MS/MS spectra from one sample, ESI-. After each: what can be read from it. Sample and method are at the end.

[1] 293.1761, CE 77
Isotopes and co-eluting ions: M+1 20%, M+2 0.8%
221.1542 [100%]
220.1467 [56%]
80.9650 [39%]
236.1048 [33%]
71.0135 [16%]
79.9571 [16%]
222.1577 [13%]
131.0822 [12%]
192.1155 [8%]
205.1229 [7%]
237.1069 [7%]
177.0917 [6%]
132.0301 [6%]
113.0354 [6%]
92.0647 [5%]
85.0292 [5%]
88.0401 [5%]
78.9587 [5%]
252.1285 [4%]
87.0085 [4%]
Assigned ions: 221.1542 C14H21O2-, 205.1229 C13H17O2-, 71.0135 C3H3O2-. Ion C17H25O4-, likely [M-H]- of C17H26O4; structure open. Estimated probability 0.98. It comes off at 1052 s.
Possible structures for C17H26O4 [M-H]- (probability): CC(C)(C)C1=CC(O)(CCC(=O)O)C=C(C(C)(C)C)C1=O 0.41 | something else 0.59

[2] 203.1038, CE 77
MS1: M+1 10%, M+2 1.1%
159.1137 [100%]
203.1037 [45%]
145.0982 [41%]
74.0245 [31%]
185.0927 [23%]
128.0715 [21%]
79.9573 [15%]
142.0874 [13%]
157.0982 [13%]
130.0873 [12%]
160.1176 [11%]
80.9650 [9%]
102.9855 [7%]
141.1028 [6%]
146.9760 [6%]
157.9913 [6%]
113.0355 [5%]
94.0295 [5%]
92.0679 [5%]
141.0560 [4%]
Ion formula C8H15N2O4-; adduct and structure open. Class: Carboxylic acids and derivatives. Estimated probability 1.00. It comes off at 1053 s.

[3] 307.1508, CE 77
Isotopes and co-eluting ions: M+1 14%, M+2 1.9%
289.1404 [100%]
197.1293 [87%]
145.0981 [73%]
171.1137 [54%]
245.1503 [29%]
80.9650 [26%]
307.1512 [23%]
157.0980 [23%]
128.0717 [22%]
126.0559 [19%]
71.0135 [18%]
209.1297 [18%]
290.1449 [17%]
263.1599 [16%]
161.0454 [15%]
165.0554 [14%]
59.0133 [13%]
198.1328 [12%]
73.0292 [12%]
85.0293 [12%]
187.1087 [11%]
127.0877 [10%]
Fragment formulas: 289.1404 C12H21N2O6-, 197.1293 C10H17N2O2-, 171.1137 C8H15N2O2-, 145.0981 C6H13N2O2-. Ion C12H23N2O7-, likely [M-H]- of C12H24N2O7; structure open. Estimated probability 1.00. It comes off at 1053 s.

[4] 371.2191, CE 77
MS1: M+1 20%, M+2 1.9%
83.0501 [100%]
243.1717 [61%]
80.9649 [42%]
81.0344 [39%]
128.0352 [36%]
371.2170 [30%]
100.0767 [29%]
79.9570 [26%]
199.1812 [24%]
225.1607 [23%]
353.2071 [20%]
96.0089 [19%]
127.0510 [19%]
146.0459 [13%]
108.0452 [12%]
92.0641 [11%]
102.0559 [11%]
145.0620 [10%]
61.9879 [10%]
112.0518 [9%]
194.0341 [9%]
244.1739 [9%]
Ion C18H31N2O6-, likely [M-H]- of C18H32N2O6; structure open. Estimated probability 0.96. It comes off at 1057 s.
Possible structures for C18H32N2O6 [M-H]- (probability): O=C(O)CCCCC(=O)NCCCCCCNC(=O)CCCCC(=O)O 0.51 | something else 0.49

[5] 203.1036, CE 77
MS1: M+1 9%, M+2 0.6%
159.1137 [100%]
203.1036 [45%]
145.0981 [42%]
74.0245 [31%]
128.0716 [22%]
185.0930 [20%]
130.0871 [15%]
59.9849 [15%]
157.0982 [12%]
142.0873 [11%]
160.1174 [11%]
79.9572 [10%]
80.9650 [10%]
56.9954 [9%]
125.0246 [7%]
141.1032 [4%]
Assigned ions: 159.1137 C7H15N2O2-, 145.0981 C6H13N2O2-. Ion formula C8H15N2O4-; adduct and structure open. Class: Carboxylic acids and derivatives. Estimated probability 1.00. It comes off at 1059 s.

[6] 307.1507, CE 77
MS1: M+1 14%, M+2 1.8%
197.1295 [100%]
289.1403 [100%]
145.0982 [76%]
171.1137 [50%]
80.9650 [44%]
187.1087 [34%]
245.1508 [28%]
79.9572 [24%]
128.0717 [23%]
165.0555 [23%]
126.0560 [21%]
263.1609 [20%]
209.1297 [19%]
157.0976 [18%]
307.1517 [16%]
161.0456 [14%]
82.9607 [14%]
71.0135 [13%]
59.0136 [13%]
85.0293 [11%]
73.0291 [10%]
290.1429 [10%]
Ion C12H23N2O7-, likely [M-H]- of C12H24N2O7; structure open. Estimated probability 1.00. It comes off at 1059 s.

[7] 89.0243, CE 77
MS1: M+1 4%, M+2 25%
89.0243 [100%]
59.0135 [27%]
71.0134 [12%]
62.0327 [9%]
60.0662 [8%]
Main product ions: 71.0134 C3H3O2-, 59.0135 C2H3O2-. Ion C3H5O3-, likely [M-H]- of C3H6O3; structure open. Estimated probability 0.92. It comes off at 1062 s.
Possible structures for C3H6O3 [M-H]- (probability): 3-hydroxypropionic acid, O=C(O)CCO 0.30 | Dihydroxyacetone, O=C(CO)CO 0.08 | 2-(hydroxymethyl)oxiran-2-ol, OCC1(O)CO1 0.07 | something else 0.55

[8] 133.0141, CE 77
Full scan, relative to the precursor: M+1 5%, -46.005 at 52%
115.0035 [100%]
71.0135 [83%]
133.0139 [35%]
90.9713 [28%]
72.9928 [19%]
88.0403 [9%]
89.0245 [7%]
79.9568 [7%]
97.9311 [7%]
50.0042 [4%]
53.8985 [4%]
Peaks explained: 115.0035 C4H3O4-, 89.0245 C3H5O3-, 72.9928 C2HO3-, 71.0135 C3H3O2-. Ion formula C4H5O5-; adduct and structure open. Estimated probability 1.00. It comes off at 1069 s.

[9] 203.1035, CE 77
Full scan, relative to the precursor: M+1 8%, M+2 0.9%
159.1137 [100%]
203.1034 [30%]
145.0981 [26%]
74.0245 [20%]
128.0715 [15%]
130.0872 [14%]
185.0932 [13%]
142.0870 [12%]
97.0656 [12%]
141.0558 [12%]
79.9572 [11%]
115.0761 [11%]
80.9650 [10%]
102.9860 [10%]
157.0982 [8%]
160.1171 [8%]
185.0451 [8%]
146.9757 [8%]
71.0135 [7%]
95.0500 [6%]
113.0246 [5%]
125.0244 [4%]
Ion formula C8H15N2O4-; adduct and structure open. Estimated probability 1.00. It comes off at 1075 s.

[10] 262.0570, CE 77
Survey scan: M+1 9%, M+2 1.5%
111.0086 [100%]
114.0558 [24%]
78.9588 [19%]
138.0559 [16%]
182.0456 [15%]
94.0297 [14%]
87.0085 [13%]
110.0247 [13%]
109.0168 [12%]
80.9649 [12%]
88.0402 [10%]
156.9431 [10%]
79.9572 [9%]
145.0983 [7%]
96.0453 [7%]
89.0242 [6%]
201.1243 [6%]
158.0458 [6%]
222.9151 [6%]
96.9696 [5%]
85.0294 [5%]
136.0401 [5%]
Peaks explained: 138.0559 C7H8NO2-, 114.0558 C5H8NO2-, 111.0086 C5H3O3-. Ion C9H12NO8-, likely [M-H]- of C9H13NO8; structure open. Class: Carboxylic acids and derivatives. Estimated probability 0.98. It comes off at 1079 s.

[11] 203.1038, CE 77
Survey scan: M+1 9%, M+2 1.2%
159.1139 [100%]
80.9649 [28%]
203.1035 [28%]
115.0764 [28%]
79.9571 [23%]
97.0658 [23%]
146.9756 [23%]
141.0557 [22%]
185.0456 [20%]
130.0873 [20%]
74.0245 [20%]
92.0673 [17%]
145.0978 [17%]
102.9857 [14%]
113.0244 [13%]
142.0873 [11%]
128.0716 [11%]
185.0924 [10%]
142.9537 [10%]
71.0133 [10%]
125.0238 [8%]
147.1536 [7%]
Assigned ions: 159.1139 C7H15N2O2-, 115.0764 C6H11O2-. Ion formula C8H15N2O4-; adduct and structure open. Class: Carboxylic acids and derivatives. Estimated probability 0.95. It comes off at 1079 s.

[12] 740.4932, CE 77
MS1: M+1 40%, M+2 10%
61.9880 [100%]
No annotation. It comes off at 1081 s.

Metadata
Species named by the depositors: Mus musculus
Instrument: Thermo Q Exactive Orbitrap
This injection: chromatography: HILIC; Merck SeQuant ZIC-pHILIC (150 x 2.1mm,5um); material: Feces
Project: Human to mouse microbiota transfer model demonstrates disease-modifying effects of the short-chain fatty acid biotherapy modified microbiota
Accession: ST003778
